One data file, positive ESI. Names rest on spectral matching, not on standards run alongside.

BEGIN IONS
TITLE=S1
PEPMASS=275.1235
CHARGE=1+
166.086 100 C9H12NO2+
212.092 68 C10H14NO4+ loss of CH5NO2
130.050 62 C5H8NO3+
240.087 38 C11H14NO5+ loss of H2O + NH3
275.124 36 precursor
128.071 31 C6H10NO2+
194.081 27 C10H12NO3+ loss of CH7NO3
84.044 26 C4H6NO+
229.118 16 C10H17N2O4+ loss of CH2O2
152.071 11 C8H10NO2+
138.092 11 C8H12NO+
85.028 10 C4H5O2+
146.081 7 C6H12NO3+
148.076 6 C9H10NO+
END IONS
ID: Likely formula C11H18N2O6 ([M+H]+, ion C11H19N2O6+). Class: Carboxylic acids and derivatives. Confidence 0.91. Observed at 1.0 min. Energy setting: 40.

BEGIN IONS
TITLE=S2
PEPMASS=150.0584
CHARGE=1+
56.050 100 C3H6N+ loss of C2H6O2S
104.053 90 C4H10NS+ loss of CH2O2
61.011 69 C2H5S+ loss of C3H7NO2
133.032 65 C5H9O2S+ loss of NH3
102.055 29 C4H8NO2+ loss of CH4S
87.026 19 C4H7S+ loss of CH5NO2
74.060 9 C3H8NO+ loss of C2H4OS
74.024 9 C2H4NO2+ loss of C3H8S
150.059 7 precursor
85.028 4 C4H5O2+ loss of CH7NS
84.044 3 C4H6NO+ loss of CH6OS
105.037 2 C4H9OS+ loss of CH3NO
END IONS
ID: [M+H]+ of Methionine (C5H11NO2S); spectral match. CSCCC(N)C(=O)O. Class: Organic acids and derivatives / Carboxylic acids and derivatives. Observed at 1.0 min. Energy setting: 40.

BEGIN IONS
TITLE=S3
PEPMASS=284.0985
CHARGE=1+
152.057 100 C5H6N5O+
269.968 24
55.935 16
239.958 15
257.968 11
153.041 10 C5H5N4O2+
136.062 9 C5H6N5+
172.988 8
225.978 8
149.972 5
71.929 4
197.984 3
215.994 3
275.979 3
END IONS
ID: Ion formula C10H14N5O5+; adduct and structure open. Confidence 1.00. Observed at 1.1 min. Energy setting: 40.
Structure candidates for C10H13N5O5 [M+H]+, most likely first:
Guanosine, Nc1nc2c(ncn2C2OC(CO)C(O)C2O)c(=O)[nH]1: 23%
CC1(O)C(O)C(O)OC1n1cnc2c(=O)[nH]c(N)nc21: 4%
something else: 73%

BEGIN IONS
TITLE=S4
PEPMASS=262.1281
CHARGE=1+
85.028 100 C4H5O2+
262.128 81 precursor
60.081 13 C3H10N+
103.039 7 C4H7O3+
203.055 7 C8H11O6+ loss of C3H9N
144.102 5 C7H14NO2+
101.023 5 C4H5O3+
END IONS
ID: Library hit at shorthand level: CAR 4:1;O2 | C11H19NO6 | [M+H]+. Observed at 1.0 min. Energy setting: 40.

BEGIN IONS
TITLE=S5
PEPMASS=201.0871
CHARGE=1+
84.044 100 C4H6NO+
146.997 53
184.061 37 C8H10NO4+ loss of NH3
82.065 29 C5H8N+
130.050 27 C5H8NO3+ loss of C3H5NO
156.066 24 C7H10NO3+ loss of CH3NO
110.060 24 C6H8NO+ loss of C2H5NO3
165.007 22
138.055 19 C7H8NO2+ loss of CH5NO2
128.071 16 C6H10NO2+ loss of C2H3NO2
98.984 15
56.965 12
128.986 11
201.087 11 precursor
END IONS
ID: Ion formula C8H13N2O4+; adduct and structure open. Class: Carboxylic acids and derivatives. Confidence 0.99. Observed at 1.0 min. Energy setting: 40.

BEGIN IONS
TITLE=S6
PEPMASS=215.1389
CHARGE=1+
72.081 100 C4H10N+
215.139 12 precursor
END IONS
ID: Likely formula C10H18N2O3 ([M+H]+, ion C10H19N2O3+). Confidence 0.93. Observed at 1.1 min. Energy setting: 40.
Structure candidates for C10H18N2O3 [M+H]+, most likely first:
CC(C(=O)N1CCCC1C(=O)O)N(C)C: 44%
Valylproline, CC(C)C(N)C(=O)N1CCCC1C(=O)O: 7%
CNC(C)(C)C(=O)N1CCCC1C(=O)O: 3%
something else: 46%

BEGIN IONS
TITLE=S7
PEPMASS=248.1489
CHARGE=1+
85.028 100 C4H5O2+
248.149 57 precursor
103.039 13 C4H7O3+
189.076 10 C8H13O5+ loss of C3H9N
60.081 8 C3H10N+
150.055 7
144.102 4 C7H14NO2+
87.044 3
145.050 2
166.086 2
230.102 2
END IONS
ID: C11H21NO5, seen as [M+H]+: CAR 4:0;O. Only the carbons, unsaturation and extra oxygens of the chain are known. Observed at 1.1 min. Energy setting: 40.

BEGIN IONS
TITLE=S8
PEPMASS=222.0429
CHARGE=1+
222.043 100 precursor
136.006 59 C3H6NO3S+ loss of C4H6O2
98.060 42 C5H8NO+
108.995 40 C2H5O3S+
180.033 37 C5H10NO4S+ loss of C2H2O
142.086 31 C7H12NO2+ loss of SO3
84.044 19 C4H6NO+
113.047 19
140.071 19 C7H10NO2+ loss of H2O3S
72.044 14 C3H6NO+
127.006 14 C2H7O4S+ loss of C5H5NO
99.068 12
70.065 11 C4H8N+
178.123 11
END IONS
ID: Best formula C7H11NO5S as [M+H]+; not identified further. Observed at 1.1 min. Energy setting: 40.

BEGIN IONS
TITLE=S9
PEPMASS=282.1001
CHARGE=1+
246.079 100 C10H16NO4S+ loss of 2 H2O
264.090 48 C10H18NO5S+ loss of H2O
133.032 40 C5H9O2S+
253.951 25
218.084 24 C9H16NO3S+ loss of CH2O2 + H2O
200.074 23 C9H14NO2S+ loss of CH6O4
88.039 22 C3H6NO2+
61.011 20 C2H5S+
150.077 15
81.033 15 C5H5O+
182.063 14 C9H12NOS+
69.070 13 C5H9+
104.053 12 C4H10NS+
81.070 11 C6H9+
END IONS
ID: Likely formula C10H19NO6S ([M+H]+, ion C10H20NO6S+). Class: Carboxylic acids and derivatives. Confidence 0.93. Observed at 1.1 min. Energy setting: 40.
Structure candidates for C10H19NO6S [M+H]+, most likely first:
CSCCC(NC(=O)C(O)CC(O)CO)C(=O)O (in silico): 6%
CSCCC(NCC(=O)C(O)C(O)CO)C(=O)O: 5%
something else: 89%

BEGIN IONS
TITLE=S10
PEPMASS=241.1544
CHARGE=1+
241.155 100 precursor
58.065 8 C3H8N+
84.081 5 C5H10N+
196.097 5 C10H14NO3+ loss of C2H7N
128.107 3 C7H14NO+
70.065 1 C4H8N+
98.096 1 C6H12N+
144.102 1 C7H14NO2+ loss of C5H7NO
168.102 1 C9H14NO2+ loss of C3H7NO
213.160 1 C11H21N2O2+ loss of CO
END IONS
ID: Ion formula C12H21N2O3+; adduct and structure open. Class: Carboxylic acids and derivatives. Confidence 1.00. Observed at 1.1 min. Energy setting: 40.
Structure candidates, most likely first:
N,N-dimethyl-prolyl-proline, C[N+]1(C)CCCC1C(=O)N1CCCC1C(=O)O as [M]+: 30%
CN(C)CCC=CC(=O)N1CCCC1C(=O)O as [M+H]+ (in silico): 3%
something else: 67%

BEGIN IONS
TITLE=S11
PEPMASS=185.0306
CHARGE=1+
142.025 100 C4H4N3O3+ loss of HNCO
114.030 30 C3H4N3O2+ loss of C2HNO2
71.024 28 C2H3N2O+
130.982 17
69.992 11 C2NO2+
126.091 9
116.972 8
185.030 7 precursor
117.980 7
99.019 5 C3H3N2O2+ loss of C2H2N2O2
141.041 5 C4H5N4O2+ loss of CO2
121.076 5
131.974 5
167.082 4
END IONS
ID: Likely formula C5H4N4O4 ([M+H]+, ion C5H5N4O4+). Class: Imidazopyrimidines. Confidence 0.94. Observed at 1.0 min. Energy setting: 40.
Structure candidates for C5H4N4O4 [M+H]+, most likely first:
5-Hydroxyisourate, O=C1N=C(O)C2(O)NC(O)=NC2=N1: 36%
1,3,6,8-Tetraazaspiro[4.4]nonane-2,4,7,9-tetrone, O=C1NC(=O)C2(N1)NC(=O)NC2=O: 22%
4-hydroxy-3,9-dihydropurine-2,6,8-trione, O=C1N=C2C(=O)NC(=O)NC2(O)N1: 10%
O=C1NC(=O)C23NC(=O)NC2(N1)O3: 7%
8,8-dihydroxy-3H-purine-2,6-dione, O=c1[nH]c(=O)c2c([nH]1)=NC(O)(O)N=2: 7%
something else: 18%

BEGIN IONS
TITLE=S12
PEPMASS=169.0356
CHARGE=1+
169.036 100 precursor
141.041 40 C4H5N4O2+ loss of CO
152.009 18
126.030 10 C4H4N3O2+ loss of HNCO
98.035 7 C3H4N3O+ loss of C2HNO2
70.040 5
96.019 3 C3H2N3O+ loss of C2H3NO2
124.014 2 C4H2N3O2+ loss of CH3NO
55.029 1
151.025 1 C5H3N4O2+ loss of H2O
69.008 1
98.984 1
END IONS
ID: Putatively Uric acid (C5H4N4O3, [M+H]+): O=c1[nH]c(=O)c2[nH]c(=O)[nH]c2[nH]1. Observed at 1.0 min. Energy setting: 40.

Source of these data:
Source: Homo sapiens
MS platform: Thermo Q Exactive HF-X Orbitrap
Method: reversed phase C18, positive mode
Material: monocytes (cultured cells)
Treatment: beta-glucan
This injection: sample source: Cultured cells
Dataset: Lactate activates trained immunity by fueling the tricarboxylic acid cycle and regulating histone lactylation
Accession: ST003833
